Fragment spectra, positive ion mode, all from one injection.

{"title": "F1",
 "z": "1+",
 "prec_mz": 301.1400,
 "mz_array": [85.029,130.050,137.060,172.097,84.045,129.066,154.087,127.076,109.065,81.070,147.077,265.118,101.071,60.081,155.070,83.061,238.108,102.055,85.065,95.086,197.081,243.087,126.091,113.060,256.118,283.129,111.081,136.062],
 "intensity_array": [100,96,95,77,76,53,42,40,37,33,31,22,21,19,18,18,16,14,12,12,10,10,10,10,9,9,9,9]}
Composition C13H21N2O6+; not identified further. Retention 66 s.
Fragment ions: m/z 60.081 C3H10N+; m/z 81.070 C6H9+; m/z 83.061 C4H7N2+; m/z 84.045 C4H6NO+; m/z 85.029 C4H5O2+; m/z 85.065 C5H9O+; m/z 95.086 C7H11+; m/z 101.071 C4H9N2O+; m/z 102.055 C4H8NO2+; m/z 109.065 C7H9O+; m/z 111.081 C7H11O+; m/z 113.060 C6H9O2+; m/z 126.091 C7H12NO+; m/z 127.076 C7H11O2+; m/z 129.066 C5H9N2O2+; m/z 130.050 C5H8NO3+; m/z 137.060 C8H9O2+; m/z 147.077 C5H11N2O3+; m/z 154.087 C8H12NO2+; m/z 155.070 C8H11O3+; m/z 172.097 C8H14NO3+; m/z 197.081 C10H13O4+; m/z 238.108 C12H16NO4+; m/z 243.087 C11H15O6+; m/z 256.118 C12H18NO5+; m/z 265.118 C13H17N2O4+; m/z 283.129 C13H19N2O5+

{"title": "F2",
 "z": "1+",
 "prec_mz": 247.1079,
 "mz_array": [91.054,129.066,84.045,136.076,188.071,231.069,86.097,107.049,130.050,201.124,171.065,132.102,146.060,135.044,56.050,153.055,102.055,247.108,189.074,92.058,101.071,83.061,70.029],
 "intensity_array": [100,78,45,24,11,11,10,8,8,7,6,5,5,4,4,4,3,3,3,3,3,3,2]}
C13H14N2O3, [M+H]+: Antineoplaston A10 or an isomer (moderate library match). O=C1CCC(NC(=O)Cc2ccccc2)C(=O)N1. Retention 65 s.
Fragment ions: m/z 56.050 C3H6N+; m/z 83.061 C4H7N2+; m/z 84.045 C4H6NO+; m/z 91.054 C7H7+; m/z 101.071 C4H9N2O+; m/z 129.066 C5H9N2O2+; m/z 136.076 C8H10NO+; m/z 247.108 precursor

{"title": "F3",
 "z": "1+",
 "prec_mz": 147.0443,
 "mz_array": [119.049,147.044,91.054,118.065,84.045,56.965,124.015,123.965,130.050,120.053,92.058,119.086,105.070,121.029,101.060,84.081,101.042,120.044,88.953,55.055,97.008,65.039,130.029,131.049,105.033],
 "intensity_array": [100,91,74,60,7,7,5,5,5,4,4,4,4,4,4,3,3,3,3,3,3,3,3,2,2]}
Composition C9H7O2+; not identified further. Retention 67 s.
Fragment ions: m/z 91.054 C7H7+; m/z 119.049 C8H7O+; m/z 147.044 precursor

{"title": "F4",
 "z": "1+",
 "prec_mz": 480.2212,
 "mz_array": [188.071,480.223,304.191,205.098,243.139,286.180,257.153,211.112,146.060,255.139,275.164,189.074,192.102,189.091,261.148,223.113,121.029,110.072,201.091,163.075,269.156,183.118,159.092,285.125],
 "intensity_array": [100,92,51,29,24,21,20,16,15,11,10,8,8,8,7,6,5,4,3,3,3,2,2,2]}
Unassigned. Retention 62 s.

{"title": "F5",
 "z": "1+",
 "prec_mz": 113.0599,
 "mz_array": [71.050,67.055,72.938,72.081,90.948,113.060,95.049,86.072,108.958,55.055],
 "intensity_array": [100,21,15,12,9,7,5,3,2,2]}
Composition C6H9O2+; not identified further. May be an in-source fragment. Retention 68 s.
Fragment ions: m/z 67.055 C5H7+; m/z 71.050 C4H7O+; m/z 95.049 C6H7O+; m/z 113.060 precursor

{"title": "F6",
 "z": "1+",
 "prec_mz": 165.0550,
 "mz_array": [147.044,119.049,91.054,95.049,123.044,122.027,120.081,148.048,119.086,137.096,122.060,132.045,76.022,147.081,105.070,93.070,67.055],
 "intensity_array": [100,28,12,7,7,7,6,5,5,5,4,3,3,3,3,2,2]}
Composition C9H9O3+; not identified further. Retention 62 s.
Fragment ions: m/z 91.054 C7H7+; m/z 95.049 C6H7O+; m/z 119.049 C8H7O+; m/z 123.044 C7H7O2+; m/z 147.044 C9H7O2+

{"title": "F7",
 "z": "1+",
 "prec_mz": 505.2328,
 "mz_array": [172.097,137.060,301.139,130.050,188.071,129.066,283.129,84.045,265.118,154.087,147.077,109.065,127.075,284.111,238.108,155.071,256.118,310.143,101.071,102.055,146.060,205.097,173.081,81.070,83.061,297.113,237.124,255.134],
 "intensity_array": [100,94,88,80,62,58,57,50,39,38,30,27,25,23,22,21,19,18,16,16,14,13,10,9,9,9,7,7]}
C24H33N4O8+; most likely C24H32N4O8 as [M+H]+. No structure assigned. Class: Carboxylic acids and derivatives. Retention 68 s.
Fragment ions: m/z 81.070 C6H9+; m/z 83.061 C4H7N2+; m/z 84.045 C4H6NO+; m/z 101.071 C4H9N2O+; m/z 102.055 C4H8NO2+; m/z 109.065 C7H9O+; m/z 127.075 C7H11O2+; m/z 129.066 C5H9N2O2+; m/z 130.050 C5H8NO3+; m/z 137.060 C8H9O2+; m/z 146.060 C9H8NO+; m/z 147.077 C5H11N2O3+; m/z 154.087 C8H12NO2+; m/z 155.071 C8H11O3+; m/z 172.097 C8H14NO3+; m/z 188.071 C11H10NO2+; m/z 205.097 C11H13N2O2+; m/z 237.124 C12H17N2O3+; m/z 238.108 C12H16NO4+; m/z 255.134 C12H19N2O4+; m/z 256.118 C12H18NO5+; m/z 265.118 C13H17N2O4+; m/z 283.129 C13H19N2O5+; m/z 284.111 C11H16N4O5+•; m/z 297.113 C18H17O4+; m/z 301.139 C13H21N2O6+; m/z 310.143 C19H20NO3+

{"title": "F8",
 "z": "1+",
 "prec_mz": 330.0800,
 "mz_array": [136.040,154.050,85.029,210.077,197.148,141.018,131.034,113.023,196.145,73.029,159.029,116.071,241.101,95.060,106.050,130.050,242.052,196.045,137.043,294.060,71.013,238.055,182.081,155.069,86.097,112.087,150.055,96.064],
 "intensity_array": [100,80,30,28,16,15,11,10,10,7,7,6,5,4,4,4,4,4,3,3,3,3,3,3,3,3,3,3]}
C13H16NO9+; most likely C13H15NO9 as [M+H]+. No structure assigned. Retention 61 s.
Fragment ions: m/z 73.029 C3H5O2+; m/z 85.029 C4H5O2+; m/z 106.050 C3H8NO3+; m/z 113.023 C5H5O3+; m/z 116.071 C5H10NO2+; m/z 130.050 C5H8NO3+; m/z 131.034 C5H7O4+; m/z 136.040 C7H6NO2+; m/z 141.018 C6H5O4+; m/z 154.050 C7H8NO3+; m/z 159.029 C6H7O5+; m/z 210.077 C10H12NO4+; m/z 242.052 C6H12NO9+

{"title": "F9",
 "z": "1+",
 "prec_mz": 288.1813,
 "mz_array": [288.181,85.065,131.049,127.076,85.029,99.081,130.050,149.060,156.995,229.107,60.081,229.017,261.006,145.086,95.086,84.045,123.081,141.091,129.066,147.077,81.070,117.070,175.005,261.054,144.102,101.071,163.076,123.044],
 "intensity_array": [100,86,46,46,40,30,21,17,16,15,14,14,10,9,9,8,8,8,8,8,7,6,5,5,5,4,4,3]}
Fragments are those of a acylcarnitine. Mass fits CAR 7:1;O, C14H25NO5, as [M+H]+. Retention 70 s.
Fragment ions: m/z 60.081 C3H10N+; m/z 81.070 C6H9+; m/z 84.045 C4H6NO+; m/z 85.029 C4H5O2+; m/z 85.065 C5H9O+; m/z 95.086 C7H11+; m/z 99.081 C6H11O+; m/z 117.070 C9H9+; m/z 123.081 C8H11O+; m/z 127.076 C7H11O2+; m/z 130.050 C5H8NO3+; m/z 131.049 C9H7O+; m/z 141.091 C8H13O2+; m/z 144.102 C7H14NO2+; m/z 145.086 C7H13O3+; m/z 149.060 C9H9O2+; m/z 229.107 C11H17O5+; m/z 288.181 precursor

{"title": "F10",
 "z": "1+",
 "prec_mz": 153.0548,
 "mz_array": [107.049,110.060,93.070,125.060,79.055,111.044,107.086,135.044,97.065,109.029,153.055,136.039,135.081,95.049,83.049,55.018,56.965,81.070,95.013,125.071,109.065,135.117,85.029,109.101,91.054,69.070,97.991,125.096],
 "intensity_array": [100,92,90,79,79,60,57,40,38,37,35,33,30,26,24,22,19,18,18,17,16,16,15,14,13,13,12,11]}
Composition C8H9O3+; not identified further. Retention 62 s.
Fragment ions: m/z 55.018 C3H3O+; m/z 69.070 C5H9+; m/z 79.055 C6H7+; m/z 81.070 C6H9+; m/z 83.049 C5H7O+; m/z 85.029 C4H5O2+; m/z 91.054 C7H7+; m/z 95.013 C5H3O2+; m/z 95.049 C6H7O+; m/z 97.065 C6H9O+; m/z 107.049 C7H7O+; m/z 109.029 C6H5O2+; m/z 109.065 C7H9O+; m/z 111.044 C6H7O2+; m/z 125.060 C7H9O2+; m/z 135.044 C8H7O2+; m/z 153.055 precursor

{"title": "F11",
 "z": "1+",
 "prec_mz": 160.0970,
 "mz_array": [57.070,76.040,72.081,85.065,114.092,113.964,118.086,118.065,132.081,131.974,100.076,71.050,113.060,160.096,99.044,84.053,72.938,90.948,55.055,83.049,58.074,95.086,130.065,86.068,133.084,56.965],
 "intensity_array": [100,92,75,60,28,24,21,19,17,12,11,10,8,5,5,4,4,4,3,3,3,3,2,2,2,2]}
C7H14NO3+; most likely C7H13NO3 as [M+H]+. No structure assigned. Retention 68 s.
Fragment ions: m/z 57.070 C4H9+; m/z 71.050 C4H7O+; m/z 72.081 C4H10N+; m/z 76.040 C2H6NO2+; m/z 85.065 C5H9O+; m/z 99.044 C5H7O2+; m/z 100.076 C5H10NO+; m/z 113.060 C6H9O2+; m/z 114.092 C6H12NO+; m/z 118.086 C5H12NO2+; m/z 160.096 precursor
Chance of each structure for C7H13NO3 [M+H]+: Gly-C5:0, CCCCC(=O)NCC(=O)O (30%); Isovalerylglycine, CC(C)CC(=O)NCC(=O)O (15%); 2-methylbutyrylglycine, CCC(C)C(=O)NCC(=O)O (5%); none of these (50%)

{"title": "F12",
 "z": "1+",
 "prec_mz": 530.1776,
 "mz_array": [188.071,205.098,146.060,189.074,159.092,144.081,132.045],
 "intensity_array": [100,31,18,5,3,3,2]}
No annotation. Retention 71 s.

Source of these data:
Organism: Homo sapiens
Acquired on: Q Exactive
Run details: material: urine; extract: methanol; method: C18 positive ESI, Q Exactive; clinical group: healthy
Title: Amerindians UrbanizationGradient
Keywords: feces, urine, skin, urban
Accession: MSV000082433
